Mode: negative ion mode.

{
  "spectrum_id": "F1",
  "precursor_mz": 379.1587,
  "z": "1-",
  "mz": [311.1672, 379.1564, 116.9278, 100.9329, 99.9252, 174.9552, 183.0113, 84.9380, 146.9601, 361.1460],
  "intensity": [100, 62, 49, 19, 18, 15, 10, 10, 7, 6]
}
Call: Not annotated. RT 617 s. Collision energy 35.

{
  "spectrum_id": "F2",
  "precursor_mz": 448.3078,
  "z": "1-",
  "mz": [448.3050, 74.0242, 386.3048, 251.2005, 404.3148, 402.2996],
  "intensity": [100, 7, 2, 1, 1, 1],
  "ann": ["C26H42NO5- precursor", "C2H4NO2-", "C25H40NO2-", "C16H27O2-", "C25H42NO3-", "C25H40NO3-"]
}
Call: The ion is C26H42NO5-. RT 618 s. Collision energy 35.

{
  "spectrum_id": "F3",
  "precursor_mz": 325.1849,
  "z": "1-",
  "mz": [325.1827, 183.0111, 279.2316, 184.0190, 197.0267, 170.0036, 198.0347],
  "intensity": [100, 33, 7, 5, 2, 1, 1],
  "ann": ["C18H29O3S- precursor", "C8H7O3S-", "", "C8H8O3S-•", "C9H9O3S-", "", ""]
}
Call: C18H29O3S-; most likely C18H30O3S as [M-H]-. No structure assigned. RT 618 s. Collision energy 35.
Candidates for C18H30O3S [M-H]-, with the chance of each: 19% 4-dodecan-3-ylbenzenesulfonic acid, CCCCCCCCCC(CC)c1ccc(S(=O)(=O)O)cc1; 7% 4-dodecan-2-ylbenzenesulfonic acid, CCCCCCCCCCC(C)c1ccc(S(=O)(=O)O)cc1; 6% Dodecylbenzenesulfonic acid, CCCCCCCCCCCCc1ccc(S(=O)(=O)O)cc1; 68% other

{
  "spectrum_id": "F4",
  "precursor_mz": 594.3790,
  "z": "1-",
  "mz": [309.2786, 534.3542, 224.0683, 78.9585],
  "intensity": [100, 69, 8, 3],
  "ann": ["C20H37O2-", "C27H53NO7P-", "C7H15NO5P-", ""]
}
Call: Fragments are those of a lysophosphatidylcholine. Mass fits LPC 20:1, C28H56NO7P, as [M+HCOO]-. RT 618 s. Collision energy 35.

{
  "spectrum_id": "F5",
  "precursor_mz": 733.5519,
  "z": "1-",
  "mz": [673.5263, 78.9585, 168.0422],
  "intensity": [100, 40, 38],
  "ann": ["C37H74N2O6P-", "O3P-", "C4H11NO4P-"]
}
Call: Lipid SM 33:1;O2 (C38H77N2O6P, [M+HCOO]-); chains and positions are not fixed. RT 619 s. Collision energy 35.

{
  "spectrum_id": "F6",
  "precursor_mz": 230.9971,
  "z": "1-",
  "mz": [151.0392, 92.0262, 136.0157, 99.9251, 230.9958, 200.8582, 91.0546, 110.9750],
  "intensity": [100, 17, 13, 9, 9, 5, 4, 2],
  "ann": ["C8H7O3-", "C6H4O-•", "C7H4O3-•", "", "C8H7O6S- precursor", "", "C7H7-", ""]
}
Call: C8H7O6S-; most likely C8H8O6S as [M-H]-. No structure assigned. RT 621 s. Collision energy 35.
Candidates for C8H8O6S [M-H]-, with the chance of each: 49% methyl-4-hydroxybenzoate O-sulfate, COC(=O)c1ccc(OS(=O)(=O)O)cc1; 4% Vanillin-4-sulfate, COc1cc(C=O)ccc1OS(=O)(=O)O; 3% COC(=O)c1cccc(OS(=O)(=O)O)c1 (in silico); 44% other

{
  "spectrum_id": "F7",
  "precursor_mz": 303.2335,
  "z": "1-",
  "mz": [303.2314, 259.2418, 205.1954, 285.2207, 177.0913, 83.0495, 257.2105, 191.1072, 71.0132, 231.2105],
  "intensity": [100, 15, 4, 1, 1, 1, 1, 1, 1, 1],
  "ann": ["C20H31O2- precursor", "C19H31-", "C15H25-", "C20H29O-", "C11H13O2-", "C5H7O-", "", "C12H15O2-", "C3H3O2-", "C17H27-"]
}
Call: The ion is C20H31O2-. RT 621 s. Collision energy 35.

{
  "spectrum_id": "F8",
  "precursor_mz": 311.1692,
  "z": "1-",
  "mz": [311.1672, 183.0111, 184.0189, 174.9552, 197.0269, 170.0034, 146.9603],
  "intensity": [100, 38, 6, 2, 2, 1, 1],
  "ann": ["C17H27O3S- precursor", "C8H7O3S-", "C8H8O3S-•", "", "C9H9O3S-", "", ""]
}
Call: The ion is C17H27O3S-. Likely class: Benzene and substituted derivatives. RT 622 s. Collision energy 35.

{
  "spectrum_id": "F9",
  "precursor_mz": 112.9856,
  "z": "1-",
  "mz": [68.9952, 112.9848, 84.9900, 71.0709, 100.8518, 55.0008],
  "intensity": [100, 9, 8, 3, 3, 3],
  "ann": ["CF3-", "C2F3O2- precursor", "CF3O-", "", "", ""]
}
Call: C2F3O2-; most likely C2HF3O2 as [M-H]-. No structure assigned. RT 622 s. Collision energy 35.
Candidates for C2HF3O2 [M-H]-, with the chance of each: 49% Trifluoroacetic acid, O=C(O)C(F)(F)F; 14% 2,2-difluoro-2-hydroxyacetyl fluoride, O=C(F)C(O)(F)F; 3% difluoromethyl carbonofluoridate, O=C(F)OC(F)F; 34% other

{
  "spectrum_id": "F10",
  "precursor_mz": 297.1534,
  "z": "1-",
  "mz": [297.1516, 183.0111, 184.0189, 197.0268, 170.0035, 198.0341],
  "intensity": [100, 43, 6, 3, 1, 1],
  "ann": ["C16H25O3S- precursor", "C8H7O3S-", "C8H8O3S-•", "C9H9O3S-", "", ""]
}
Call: C16H25O3S-; most likely C16H26O3S as [M-H]-. No structure assigned. RT 622 s. Collision energy 35.
Candidates for C16H26O3S [M-H]-, with the chance of each: 19% 4-decan-3-ylbenzenesulfonic acid, CCCCCCCC(CC)c1ccc(S(=O)(=O)O)cc1; 7% 4-decan-2-ylbenzenesulfonic acid, CCCCCCCCC(C)c1ccc(S(=O)(=O)O)cc1; 5% 4-decylbenzenesulfonic acid, CCCCCCCCCCc1ccc(S(=O)(=O)O)cc1; 4% 4-decan-5-ylbenzenesulfonic acid, CCCCCC(CCCC)c1ccc(S(=O)(=O)O)cc1; 4% C10-LAS, CCCCCCC(CCC)c1ccc(S(=O)(=O)O)cc1; 61% other

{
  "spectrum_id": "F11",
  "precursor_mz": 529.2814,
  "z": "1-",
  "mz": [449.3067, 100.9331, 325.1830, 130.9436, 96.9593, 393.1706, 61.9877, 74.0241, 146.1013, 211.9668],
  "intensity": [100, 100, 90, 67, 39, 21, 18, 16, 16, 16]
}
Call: Not annotated. RT 622 s. Collision energy 35.

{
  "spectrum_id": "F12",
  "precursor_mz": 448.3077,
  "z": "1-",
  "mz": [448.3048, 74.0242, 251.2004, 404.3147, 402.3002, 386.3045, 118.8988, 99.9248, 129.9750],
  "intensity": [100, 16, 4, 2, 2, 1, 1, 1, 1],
  "ann": ["C26H42NO5- precursor", "C2H4NO2-", "C16H27O2-", "C25H42NO3-", "C25H40NO3-", "C25H40NO2-", "", "", ""]
}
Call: The ion is C26H42NO5-. RT 623 s. Collision energy 35.

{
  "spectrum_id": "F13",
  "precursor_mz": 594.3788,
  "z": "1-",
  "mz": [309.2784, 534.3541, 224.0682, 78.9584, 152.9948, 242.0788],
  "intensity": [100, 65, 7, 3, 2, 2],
  "ann": ["C20H37O2-", "C27H53NO7P-", "C7H15NO5P-", "", "", ""]
}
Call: Fragments are those of a lysophosphatidylcholine. Mass fits LPC 20:1, C28H56NO7P, as [M+HCOO]-. Double-bond position and branching are not determined. RT 624 s. Collision energy 35.

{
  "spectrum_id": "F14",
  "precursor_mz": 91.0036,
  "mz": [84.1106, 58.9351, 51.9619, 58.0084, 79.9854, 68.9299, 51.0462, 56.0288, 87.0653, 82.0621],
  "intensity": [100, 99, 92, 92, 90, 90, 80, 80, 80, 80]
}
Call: No confident match or formula. RT 625 s. Collision energy 35.

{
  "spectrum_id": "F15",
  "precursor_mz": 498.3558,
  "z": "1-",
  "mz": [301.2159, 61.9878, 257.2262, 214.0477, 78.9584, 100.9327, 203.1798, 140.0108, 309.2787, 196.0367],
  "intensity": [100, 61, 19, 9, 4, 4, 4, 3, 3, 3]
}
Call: No confident match or formula. RT 626 s. Collision energy 35.

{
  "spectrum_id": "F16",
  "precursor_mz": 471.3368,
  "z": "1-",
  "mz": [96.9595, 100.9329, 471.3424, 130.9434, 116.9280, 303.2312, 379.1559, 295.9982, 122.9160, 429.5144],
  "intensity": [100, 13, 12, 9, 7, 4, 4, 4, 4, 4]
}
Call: Unknown. RT 626 s. Collision energy 35.

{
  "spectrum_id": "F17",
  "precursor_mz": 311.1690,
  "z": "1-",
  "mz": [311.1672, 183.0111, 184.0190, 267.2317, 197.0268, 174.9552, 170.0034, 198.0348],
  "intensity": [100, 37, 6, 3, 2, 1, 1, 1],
  "ann": ["C17H27O3S- precursor", "C8H7O3S-", "C8H8O3S-•", "", "C9H9O3S-", "", "", ""]
}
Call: The ion is C17H27O3S-. RT 627 s. Collision energy 35.

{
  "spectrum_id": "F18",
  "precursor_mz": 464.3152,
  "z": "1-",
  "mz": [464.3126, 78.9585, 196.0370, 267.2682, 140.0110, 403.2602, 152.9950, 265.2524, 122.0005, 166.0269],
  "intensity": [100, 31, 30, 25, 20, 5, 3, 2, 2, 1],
  "ann": ["C23H47NO6P- precursor", "O3P-", "C5H11NO5P-", "C18H35O-", "C2H7NO4P-", "C21H40O5P-", "C3H6O5P-", "C18H33O-", "C2H5NO3P-", ""]
}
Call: The ion is C23H47NO6P-. RT 627 s. Collision energy 35.

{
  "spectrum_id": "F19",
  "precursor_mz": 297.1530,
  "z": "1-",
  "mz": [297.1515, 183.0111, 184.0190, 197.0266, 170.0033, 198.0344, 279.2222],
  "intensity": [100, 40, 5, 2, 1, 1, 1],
  "ann": ["C16H25O3S- precursor", "C8H7O3S-", "C8H8O3S-•", "C9H9O3S-", "", "", ""]
}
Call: The ion is C16H25O3S-. RT 627 s. Collision energy 35.

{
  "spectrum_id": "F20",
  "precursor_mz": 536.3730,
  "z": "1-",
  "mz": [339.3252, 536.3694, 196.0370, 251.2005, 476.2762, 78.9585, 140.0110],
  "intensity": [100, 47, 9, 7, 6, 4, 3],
  "ann": ["C22H43O2-", "C27H55NO7P- precursor", "C5H11NO5P-", "C16H27O2-", "", "", ""]
}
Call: Level 3: LPE 22:0 | C27H56NO7P | [M-H]-. RT 628 s. Collision energy 35.

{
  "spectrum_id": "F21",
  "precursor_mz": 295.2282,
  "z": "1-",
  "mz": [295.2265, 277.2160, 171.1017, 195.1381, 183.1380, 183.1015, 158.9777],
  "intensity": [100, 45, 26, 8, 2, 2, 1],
  "ann": ["C18H31O3- precursor", "C18H29O2-", "C9H15O3-", "C12H19O2-", "C11H19O2-", "C10H15O3-", ""]
}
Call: The ion is C18H31O3-. Likely class: Fatty Acyls. RT 628 s. Collision energy 35.

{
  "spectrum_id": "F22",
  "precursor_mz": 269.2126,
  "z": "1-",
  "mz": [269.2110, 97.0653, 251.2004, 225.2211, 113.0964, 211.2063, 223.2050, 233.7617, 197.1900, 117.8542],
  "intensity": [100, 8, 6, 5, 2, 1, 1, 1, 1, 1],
  "ann": ["C16H29O3- precursor", "C6H9O-", "C16H27O2-", "C15H29O-", "C7H13O-", "C14H27O-", "C15H27O-", "", "C13H25O-", ""]
}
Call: The ion is C16H29O3-. RT 629 s. Collision energy 35.

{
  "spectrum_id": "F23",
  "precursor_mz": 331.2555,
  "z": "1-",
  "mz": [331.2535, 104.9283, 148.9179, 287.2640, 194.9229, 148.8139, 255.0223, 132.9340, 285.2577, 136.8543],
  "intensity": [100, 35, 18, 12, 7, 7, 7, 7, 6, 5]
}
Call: No annotation. RT 631 s. Collision energy 35.

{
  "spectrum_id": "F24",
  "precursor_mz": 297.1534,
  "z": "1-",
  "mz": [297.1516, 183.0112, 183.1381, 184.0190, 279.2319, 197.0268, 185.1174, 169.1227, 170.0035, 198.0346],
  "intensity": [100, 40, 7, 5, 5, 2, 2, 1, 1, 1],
  "ann": ["C16H25O3S- precursor", "C8H7O3S-", "C11H19O2-", "C8H8O3S-•", "", "C9H9O3S-", "C10H17O3-", "", "", ""]
}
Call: C16H25O3S-; most likely C16H26O3S as [M-H]-. No structure assigned. RT 632 s. Collision energy 35.
Candidates for C16H26O3S [M-H]-, with the chance of each: 9% 4-decan-3-ylbenzenesulfonic acid, CCCCCCCC(CC)c1ccc(S(=O)(=O)O)cc1; 5% 4-decan-5-ylbenzenesulfonic acid, CCCCCC(CCCC)c1ccc(S(=O)(=O)O)cc1; 5% C10-LAS, CCCCCCC(CCC)c1ccc(S(=O)(=O)O)cc1; 5% 4-decylbenzenesulfonic acid, CCCCCCCCCCc1ccc(S(=O)(=O)O)cc1; 5% 4-decan-2-ylbenzenesulfonic acid, CCCCCCCCC(C)c1ccc(S(=O)(=O)O)cc1; 71% other

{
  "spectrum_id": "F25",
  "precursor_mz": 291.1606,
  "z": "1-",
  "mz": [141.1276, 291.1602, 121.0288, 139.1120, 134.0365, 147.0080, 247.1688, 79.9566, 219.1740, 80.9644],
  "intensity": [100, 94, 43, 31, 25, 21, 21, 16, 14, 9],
  "ann": ["C9H17O-", "C17H23O4- precursor", "C7H5O2-", "C9H15O-", "C8H6O2-•", "", "C16H23O2-", "", "C15H23O-", ""]
}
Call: The ion is C17H23O4-. Likely class: Benzene and substituted derivatives. RT 633 s. Collision energy 35.

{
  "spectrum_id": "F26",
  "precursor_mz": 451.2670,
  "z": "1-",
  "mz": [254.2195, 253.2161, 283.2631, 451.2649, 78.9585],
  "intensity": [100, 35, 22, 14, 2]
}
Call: Unassigned. RT 636 s. Collision energy 35.

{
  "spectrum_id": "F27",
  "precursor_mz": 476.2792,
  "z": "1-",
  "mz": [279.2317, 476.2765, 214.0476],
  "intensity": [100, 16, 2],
  "ann": ["C18H31O2-", "C23H43NO7P- precursor", ""]
}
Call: [M-H]- of LPE 18:2, C23H44NO7P (rule-based lipid annotation). RT 636 s. Collision energy 35.

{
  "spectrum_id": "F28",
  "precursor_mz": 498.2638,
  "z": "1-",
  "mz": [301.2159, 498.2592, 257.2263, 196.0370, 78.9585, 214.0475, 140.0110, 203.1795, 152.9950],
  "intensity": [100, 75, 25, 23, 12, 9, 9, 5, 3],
  "ann": ["C20H29O2-", "C25H41NO7P- precursor", "C19H29-", "C5H11NO5P-", "O3P-", "C5H13NO6P-", "C2H7NO4P-", "C15H23-", ""]
}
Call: Fragments are those of a lysophosphatidylethanolamine. Mass fits LPE 20:5, C25H42NO7P, as [M-H]-. RT 637 s. Collision energy 35.

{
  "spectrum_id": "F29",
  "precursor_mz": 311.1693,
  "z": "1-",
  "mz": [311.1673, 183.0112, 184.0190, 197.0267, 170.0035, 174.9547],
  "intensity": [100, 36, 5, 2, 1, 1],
  "ann": ["C17H27O3S- precursor", "C8H7O3S-", "C8H8O3S-•", "C9H9O3S-", "", ""]
}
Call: The ion is C17H27O3S-. Likely class: Benzene and substituted derivatives. RT 638 s. Collision energy 35.

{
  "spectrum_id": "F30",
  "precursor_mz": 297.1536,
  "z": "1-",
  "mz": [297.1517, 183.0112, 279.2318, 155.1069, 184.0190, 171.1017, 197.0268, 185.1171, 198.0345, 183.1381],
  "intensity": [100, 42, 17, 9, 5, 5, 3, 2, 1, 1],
  "ann": ["C16H25O3S- precursor", "C8H7O3S-", "", "C9H15O2-", "C8H8O3S-•", "C9H15O3-", "C9H9O3S-", "", "", ""]
}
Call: C16H25O3S-; most likely C16H26O3S as [M-H]-. No structure assigned. RT 638 s. Collision energy 35.

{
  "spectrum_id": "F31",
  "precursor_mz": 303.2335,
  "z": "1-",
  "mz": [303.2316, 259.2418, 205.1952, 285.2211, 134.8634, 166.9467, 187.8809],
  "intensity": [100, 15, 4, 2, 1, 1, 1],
  "ann": ["C20H31O2- precursor", "C19H31-", "C15H25-", "C20H29O-", "", "", ""]
}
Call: The ion is C20H31O2-. Likely class: Fatty Acyls. RT 638 s. Collision energy 35.

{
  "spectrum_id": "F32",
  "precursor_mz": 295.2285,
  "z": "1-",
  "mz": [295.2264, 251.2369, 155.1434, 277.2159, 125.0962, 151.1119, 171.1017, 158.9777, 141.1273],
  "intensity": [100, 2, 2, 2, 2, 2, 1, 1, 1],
  "ann": ["C18H31O3- precursor", "C17H31O-", "C10H19O-", "C18H29O2-", "C8H13O-", "C10H15O-", "C9H15O3-", "", "C9H17O-"]
}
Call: C18H31O3-; most likely C18H32O3 as [M-H]-. No structure assigned. RT 639 s. Collision energy 35.

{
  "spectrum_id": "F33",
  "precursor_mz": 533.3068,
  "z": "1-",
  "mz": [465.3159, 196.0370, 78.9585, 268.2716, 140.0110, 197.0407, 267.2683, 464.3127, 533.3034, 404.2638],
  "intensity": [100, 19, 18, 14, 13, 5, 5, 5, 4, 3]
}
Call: Unknown. RT 640 s. Collision energy 35.

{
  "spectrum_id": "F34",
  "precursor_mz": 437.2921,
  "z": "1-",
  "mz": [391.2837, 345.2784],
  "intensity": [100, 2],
  "ann": ["C24H39O4-", ""]
}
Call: The ion is C25H41O6-. RT 641 s. Collision energy 35.

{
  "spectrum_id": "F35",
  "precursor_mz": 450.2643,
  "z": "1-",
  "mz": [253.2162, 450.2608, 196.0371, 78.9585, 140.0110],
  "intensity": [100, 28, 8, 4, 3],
  "ann": ["C16H29O2-", "C21H41NO7P- precursor", "C5H11NO5P-", "O3P-", ""]
}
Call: LPE 16:1, C21H42NO7P, [M-H]-; lysophosphatidylethanolamine by its class-specific fragments. RT 641 s. Collision energy 35.

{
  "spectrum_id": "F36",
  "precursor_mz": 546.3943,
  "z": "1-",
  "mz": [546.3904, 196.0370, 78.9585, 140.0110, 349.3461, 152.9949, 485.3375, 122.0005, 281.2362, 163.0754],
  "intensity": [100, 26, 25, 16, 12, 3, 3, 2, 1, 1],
  "ann": ["C29H57NO6P- precursor", "C5H11NO5P-", "O3P-", "C2H7NO4P-", "C24H45O-", "C3H6O5P-", "C27H50O5P-", "C2H5NO3P-", "", "C10H11O2-"]
}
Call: The ion is C29H57NO6P-. RT 642 s. Collision energy 35.

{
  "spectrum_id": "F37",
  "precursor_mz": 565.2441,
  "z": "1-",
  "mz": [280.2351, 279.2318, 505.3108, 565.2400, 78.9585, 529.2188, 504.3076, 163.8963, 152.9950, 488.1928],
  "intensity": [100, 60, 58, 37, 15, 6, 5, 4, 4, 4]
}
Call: No confident match or formula. RT 642 s. Collision energy 35.

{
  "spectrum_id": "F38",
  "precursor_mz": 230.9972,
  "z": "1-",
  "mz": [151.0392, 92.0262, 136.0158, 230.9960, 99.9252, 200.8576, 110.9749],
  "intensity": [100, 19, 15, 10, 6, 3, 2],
  "ann": ["C8H7O3-", "C6H4O-•", "C7H4O3-•", "C8H7O6S- precursor", "", "", ""]
}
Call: C8H7O6S-; most likely C8H8O6S as [M-H]-. No structure assigned. RT 642 s. Collision energy 35.
Candidates for C8H8O6S [M-H]-, with the chance of each: 49% methyl-4-hydroxybenzoate O-sulfate, COC(=O)c1ccc(OS(=O)(=O)O)cc1; 4% Vanillin-4-sulfate, COc1cc(C=O)ccc1OS(=O)(=O)O; 3% COC(=O)c1cccc(OS(=O)(=O)O)c1 (in silico); 44% other

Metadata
Organism or sample type: Homo sapiens
Instrument: Thermo Fusion Tribrid Orbitrap
Preparation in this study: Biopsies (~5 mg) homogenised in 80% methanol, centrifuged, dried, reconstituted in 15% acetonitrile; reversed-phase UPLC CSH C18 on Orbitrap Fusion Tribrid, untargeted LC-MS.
Clinical group: non-IBD control
Treatment: none (non-IBD control)
Material: colon biopsy
Sample: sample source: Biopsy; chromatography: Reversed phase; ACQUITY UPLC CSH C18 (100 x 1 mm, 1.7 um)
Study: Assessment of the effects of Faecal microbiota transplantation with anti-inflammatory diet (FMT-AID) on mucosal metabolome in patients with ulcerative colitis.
